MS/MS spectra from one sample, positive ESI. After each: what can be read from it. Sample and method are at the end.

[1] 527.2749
strong (>30%): 418.201 [C26H28NO4+] 491.254 [C29H35N2O5+ (2 H2O lost)] 509.264 [C29H37N2O6+ (H2O lost)]
medium (5-30%): 100.040 [C4H6NO2+] 121.101 [C9H13+] 144.029 [C5H6NO4+] 147.117 [C11H15+] 154.050 [C7H8NO3+] 227.143 [C16H19O+] 249.164 [C19H21+] 267.174 [C19H23O+] 277.158 [C20H21O+] 319.169 [C22H23O2+] 350.175 390.206 [C25H28NO3+] 400.190 [C26H26NO3+] 436.212 [C26H30NO5+ (C3H9NO2 lost)] 473.243 [C29H33N2O4+ (3 H2O lost)]
-> Ion C29H39N2O7+, likely [M+H]+ of C29H38N2O7; structure open. Retention time: 11.9 min.
Structure candidates for C29H38N2O7 [M+H]+, most likely first: 10-epi-hydroxymaltophilin, CCC1CC2CC3C4CC=CC(=O)NCCC(O)C5NC(=O)C(=C(O)C=CC4CC(=O)C3C2(O)C1C)C5=O, p=18%; not listed, p=82%

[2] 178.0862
strong (>30%): 132.081 [C9H10N+ (CH2O2 lost)]
medium (5-30%): 91.055 [C7H7+ (C3H5NO2 lost)] 105.070 [C8H9+ (C2H3NO2 lost)] 117.058 130.065 [C9H8N+ (CH4O2 lost)] 178.086 [C10H12NO2+ (precursor)]
weak (<5%): 119.073
-> Ion formula C10H12NO2+; adduct and structure open. Retention time: 10.1 min.

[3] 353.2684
strong (>30%): 79.055 [C6H7+] 81.070 [C6H9+] 93.070 [C7H9+] 95.086 [C7H11+] 107.086 [C8H11+] 109.101 [C8H13+] 121.101 [C9H13+] 131.086 [C10H11+] 135.117 [C10H15+] 149.132 [C11H17+] 243.211 [C18H27+] 261.221 [C18H29O+ (C3H8O3 lost)]
medium (5-30%): 91.055 [C7H7+] 105.070 [C8H9+] 145.101 [C11H13+] 159.117 [C12H15+] 163.148 [C12H19+] 173.132 [C13H17+]
-> [M+H]+ of MG 18:3, C21H36O4. Retention time: 11.7 min.

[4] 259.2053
strong (>30%): 105.070 [C8H9+] 145.101 [C11H13+] 241.195 [C18H25+ (H2O lost)] 259.206 [C18H27O+ (precursor)]
medium (5-30%): 71.086 [C5H11+] 79.055 [C6H7+] 83.050 [C5H7O+] 91.055 [C7H7+] 93.070 [C7H9+] 99.081 [C6H11O+] 117.070 [C9H9+] 131.086 [C10H11+] 139.039 143.086 [C11H11+] 157.101 [C12H13+] 159.117 [C12H15+] 167.070 171.117 [C13H15+ (C5H12O lost)]
-> Ion formula C18H27O+; adduct and structure open. Retention time: 11.0 min.

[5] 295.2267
strong (>30%): 79.055 [C6H7+] 81.070 [C6H9+] 93.070 [C7H9+] 95.086 [C7H11+] 107.086 [C8H11+] 121.101 [C9H13+] 133.065 [C9H9O+] 145.101 [C11H13+] 233.190 [C16H25O+ (C2H6O2 lost)] 282.052
medium (5-30%): 91.055 [C7H7+] 105.070 [C8H9+] 109.101 [C8H13+] 135.117 [C10H15+] 139.112 [C9H15O+] 205.195 [C15H25+ (C3H6O3 lost)] 251.200 [C16H27O2+ (C2H4O lost)] 279.225
-> Ion formula C18H31O3+; adduct and structure open. Retention time: 11.1 min.

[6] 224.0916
strong (>30%): 132.081 [C9H10N+ (C2H4O4 lost)] 136.039 [C7H6NO2+ (C4H8O2 lost)] 178.086 [C10H12NO2+ (CH2O2 lost)]
medium (5-30%): 105.070 [C8H9+] 108.045 [C6H6NO+] 154.050 [C7H8NO3+ (C4H6O lost)] 206.081 [C11H12NO3+ (H2O lost)] 224.091 [C11H14NO4+ (precursor)]
weak (<5%): 103.055 [C8H7+]
-> Ion C11H14NO4+, likely [M+H]+ of C11H13NO4; structure open. Class: Carboxylic acids and derivatives. Retention time: 10.1 min.
Structure candidates for C11H13NO4 [M+H]+, most likely first: 2-(carboxymethylamino)-3-phenylpropanoic acid, O=C(O)CNC(Cc1ccccc1)C(=O)O, p=36%; not listed, p=64%

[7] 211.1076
strong (>30%): 125.071 [C6H9N2O+ (C4H6O2 lost)] 167.118 [C9H15N2O+ (CO2 lost)] 211.107 [C10H15N2O3+ (precursor)]
medium (5-30%): 70.066 [C4H8N+] 81.034 [C5H5O+] 81.070 [C6H9+] 86.097 [C5H12N+] 95.086 [C7H11+] 97.040 [C4H5N2O+] 97.076 [C5H9N2+] 98.060 [C5H8NO+] 111.055 [C5H7N2O+] 123.055 [C6H7N2O+ (C4H8O2 lost)] 137.107 [C8H13N2+ (C2H2O3 lost)] 165.102 [C9H13N2O+ (CH2O2 lost)] 169.061 [C7H9N2O3+ (C3H6 lost)] 169.076 193.097 [C10H13N2O2+ (H2O lost)]
-> Ion C10H15N2O3+, likely [M+H]+ of C10H14N2O3; structure open. Retention time: 11.1 min.
Structure candidates for C10H14N2O3 [M+H]+, most likely first: CC(C)Cc1ncc(CC(=O)O)[nH]c1=O (in silico), p=4%; Aprobarbital, C=CCC1(C(C)C)C(=O)NC(=O)NC1=O, p=3%; 3-methyl-2-(1H-pyrrole-2-carbonylamino)butanoic acid, CC(C)C(NC(=O)c1ccc[nH]1)C(=O)O, p=3%; not listed, p=90%

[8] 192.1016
strong (>30%): 175.075 [C11H11O2+ (NH3 lost)] 192.102 [C11H14NO2+ (precursor)]
medium (5-30%): 145.065 [C10H9O+ (CH5NO lost)] 146.060 [C9H8NO+ (C2H6O lost)] 146.096 [C10H12N+ (CH2O2 lost)] 147.080 [C10H11O+ (CH3NO lost)] 160.052 [C10H8O2+•] 177.042
weak (<5%): 91.055 [C7H7+] 105.070 [C8H9+ (C3H5NO2 lost)] 115.055 [C9H7+ (C2H7NO2 lost)] 120.081 [C8H10N+ (C3H4O2 lost)] 136.120 146.027 149.047 164.117 174.100 177.078
-> Ion formula C11H14NO2+; adduct and structure open. Retention time: 11.2 min.

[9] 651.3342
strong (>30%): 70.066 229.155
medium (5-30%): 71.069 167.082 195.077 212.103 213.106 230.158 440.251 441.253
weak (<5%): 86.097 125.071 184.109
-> Unknown. Retention time: 10.2 min.

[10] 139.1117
strong (>30%): 71.050 [C4H7O+ (C5H8 lost)] 71.086 [C5H11+ (C4H4O lost)] 81.034 [C5H5O+ (C4H10 lost)] 81.070 [C6H9+ (C3H6O lost)] 95.086 [C7H11+ (C2H4O lost)] 99.081 [C6H11O+ (C3H4 lost)]
medium (5-30%): 79.055 [C6H7+ (C3H8O lost)] 83.086 [C6H11+ (C3H4O lost)] 85.029 85.065 [C5H9O+ (C4H6 lost)] 93.070 [C7H9+ (C2H6O lost)] 95.014 95.050 [C6H7O+ (C3H8 lost)] 97.065 [C6H9O+ (C3H6 lost)] 99.045 113.060 123.081 [C8H11O+ (CH4 lost)] 123.117
-> Ion formula C9H15O+; adduct and structure open. Retention time: 10.3 min.

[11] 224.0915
strong (>30%): 132.081 [C9H10N+ (C2H4O4 lost)] 178.086 [C10H12NO2+ (CH2O2 lost)]
medium (5-30%): 105.070 [C8H9+] 164.107
weak (<5%): 103.055 [C8H7+] 224.093 [C11H14NO4+ (precursor)]
-> Ion C11H14NO4+, likely [M+H]+ of C11H13NO4; structure open. Retention time: 11.0 min.
Structure candidates for C11H13NO4 [M+H]+, most likely first: 2-(carboxymethylamino)-3-phenylpropanoic acid, O=C(O)CNC(Cc1ccccc1)C(=O)O, p=38%; not listed, p=62%

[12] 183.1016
strong (>30%): 165.091 [C10H13O2+ (H2O lost)] 183.102 [C10H15O3+ (precursor)]
medium (5-30%): 81.034 [C5H5O+] 109.029 [C6H5O2+ (C4H10O lost)] 113.964 131.974
-> Ion C10H15O3+, likely [M+H]+ of C10H14O3; structure open. Retention time: 11.7 min.

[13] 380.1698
strong (>30%): 93.070 [C7H9+] 135.080 [C9H11O+] 218.118 [C13H16NO2+] 380.167 [C19H26NO7+ (precursor)]
medium (5-30%): 70.066 [C4H8N+] 79.055 [C6H7+] 81.070 [C6H9+] 91.055 [C7H7+] 95.086 [C7H11+] 105.070 [C8H9+] 107.049 [C7H7O+] 116.071 [C5H10NO2+] 138.019 [C6H4NO3+] 161.060 [C10H9O2+] 200.091 [C9H14NO4+] 202.107 [C9H16NO4+] 236.128 [C13H18NO3+] 362.159
-> Ion C19H26NO7+, likely [M+H]+ of C19H25NO7; structure open. Retention time: 10.8 min.

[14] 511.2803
strong (>30%): 70.066 [C4H8N+] 160.076 [C10H10NO+] 182.081 [C9H12NO3+] 366.158 [C21H22N2O4+•] 367.165 [C21H23N2O4+]
medium (5-30%): 84.081 [C5H10N+] 86.097 [C5H12N+] 98.061 [C5H8NO+] 116.071 [C5H10NO2+] 122.060 [C7H8NO+] 139.087 [C7H11N2O+] 140.071 [C7H10NO2+] 164.071 [C9H10NO2+] 183.077 [C8H11N2O3+] 226.123 [C15H16NO+] 349.155 [C21H21N2O3+] 493.196 493.270 [C29H37N2O5+ (H2O lost)]
-> Ion C29H39N2O6+, likely [M+H]+ of C29H38N2O6; structure open. Retention time: 10.2 min.
Structure candidates for C29H38N2O6 [M+H]+, most likely first: Maltophilin, CCC1CC2CC3C4CC=CC(=O)NCCC(O)C5NC(=O)C(=C(O)C=CC4CC(=O)C3C2C1C)C5=O, p=20%; 10-epi-FI-2, CCC1CC2CC3C4CC=CC(=O)NCCCC5NC(=O)C(=C(O)C=CC4CC(=O)C3C2(O)C1C)C5=O, p=5%; not listed, p=75%

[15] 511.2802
strong (>30%): 139.087 [C7H11N2O+] 475.259 [C29H35N2O4+ (2 H2O lost)] 493.270 [C29H37N2O5+ (H2O lost)]
medium (5-30%): 70.066 [C4H8N+] 97.076 [C5H9N2+] 122.060 [C7H8NO+] 140.071 [C7H10NO2+] 164.071 [C9H10NO2+] 181.098 [C9H13N2O2+] 183.077 [C8H11N2O3+] 193.098 [C10H13N2O2+] 249.164 [C19H21+] 253.158 [C18H21O+] 267.174 [C19H23O+] 277.159 [C20H21O+] 319.169 [C22H23O2+] 440.223 [C29H30NO3+ (H9NO3 lost)] 457.248 [C29H33N2O3+ (3 H2O lost)]
-> Ion formula C29H39N2O6+; adduct and structure open. Retention time: 11.7 min.

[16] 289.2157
strong (>30%): 91.055 [C7H7+] 105.070 [C8H9+] 119.086 [C9H11+] 133.101 [C10H13+] 145.101 [C11H13+] 147.117 [C11H15+] 289.217 [C19H29O2+ (precursor)]
medium (5-30%): 79.055 [C6H7+] 81.070 [C6H9+] 93.070 [C7H9+] 95.086 [C7H11+] 107.086 [C8H11+] 131.086 [C10H11+] 159.117 [C12H15+] 161.133 [C12H17+] 173.133 [C13H17+] 257.190 [C18H25O+ (CH4O lost)] 271.206 [C19H27O+ (H2O lost)]
-> Ion formula C19H29O2+; adduct and structure open. Retention time: 11.7 min.

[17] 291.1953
strong (>30%): 95.050 [C6H7O+] 151.112 [C10H15O+] 275.200
medium (5-30%): 79.055 [C6H7+] 81.070 [C6H9+] 91.055 [C7H7+] 93.070 [C7H9+] 95.086 [C7H11+] 105.070 [C8H9+] 107.086 [C8H11+] 109.101 [C8H13+] 119.086 [C9H11+] 121.101 [C9H13+] 133.101 [C10H13+] 145.101 [C11H13+] 149.096 [C10H13O+] 163.112 [C11H15O+] 177.127
-> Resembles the [M+H-2H2O]+ spectrum of FA 18:2;O3 (m/z 293.2111); the precursor differs by -H2. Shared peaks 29, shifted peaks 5. That gives C18H27O3+. Treat the relationship as a lead only. Retention time: 10.2 min.

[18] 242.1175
strong (>30%): 182.096 [C13H12N+ (C2H4O2 lost)] 242.118 [C15H16NO2+ (precursor)]
medium (5-30%): 165.070 [C13H9+ (C2H7NO2 lost)] 180.081 [C13H10N+ (C2H6O2 lost)]
-> Ion C15H16NO2+, likely [M+H]+ of C15H15NO2; structure open. Retention time: 10.9 min.

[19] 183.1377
strong (>30%): 81.070 [C6H9+] 109.102 [C8H13+ (C3H6O2 lost)] 123.117 [C9H15+ (C2H4O2 lost)] 133.101 [C10H13+ (CH6O2 lost)]
medium (5-30%): 79.055 [C6H7+] 83.050 [C5H7O+] 85.065 [C5H9O+ (C6H10O lost)] 91.055 [C7H7+ (C4H12O2 lost)] 93.070 [C7H9+ (C4H10O2 lost)] 95.050 [C6H7O+ (C5H12O lost)] 95.086 [C7H11+ (C4H8O2 lost)] 105.034 105.070 [C8H9+ (C3H10O2 lost)] 107.086 [C8H11+ (C3H8O2 lost)] 113.964 118.968 131.974 151.112 [C10H15O+ (CH4O lost)]
-> Ion C11H19O2+, likely [M+H]+ of C11H18O2; structure open. Retention time: 11.5 min.

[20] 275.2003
strong (>30%): 179.107 [C11H15O2+ (C7H12 lost)] 275.201 [C18H27O2+ (precursor)]
medium (5-30%): 71.086 [C5H11+] 79.055 [C6H7+] 81.070 [C6H9+] 91.055 [C7H7+] 93.070 [C7H9+] 95.086 [C7H11+] 99.081 [C6H11O+] 105.070 [C8H9+] 119.086 [C9H11+] 131.086 [C10H11+] 133.101 [C10H13+] 145.101 [C11H13+] 147.117 [C11H15+] 159.117 [C12H15+] 161.096 [C11H13O+] 257.190 [C18H25O+ (H2O lost)]
-> Ion formula C18H27O2+; adduct and structure open. Class: Fatty Acyls. Retention time: 10.4 min.

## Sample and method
Species named by the depositors: Streptomyces
MS platform: Q Exactive
Sample metadata: medium: SY; genotype: wild type; extract: methanol
Title: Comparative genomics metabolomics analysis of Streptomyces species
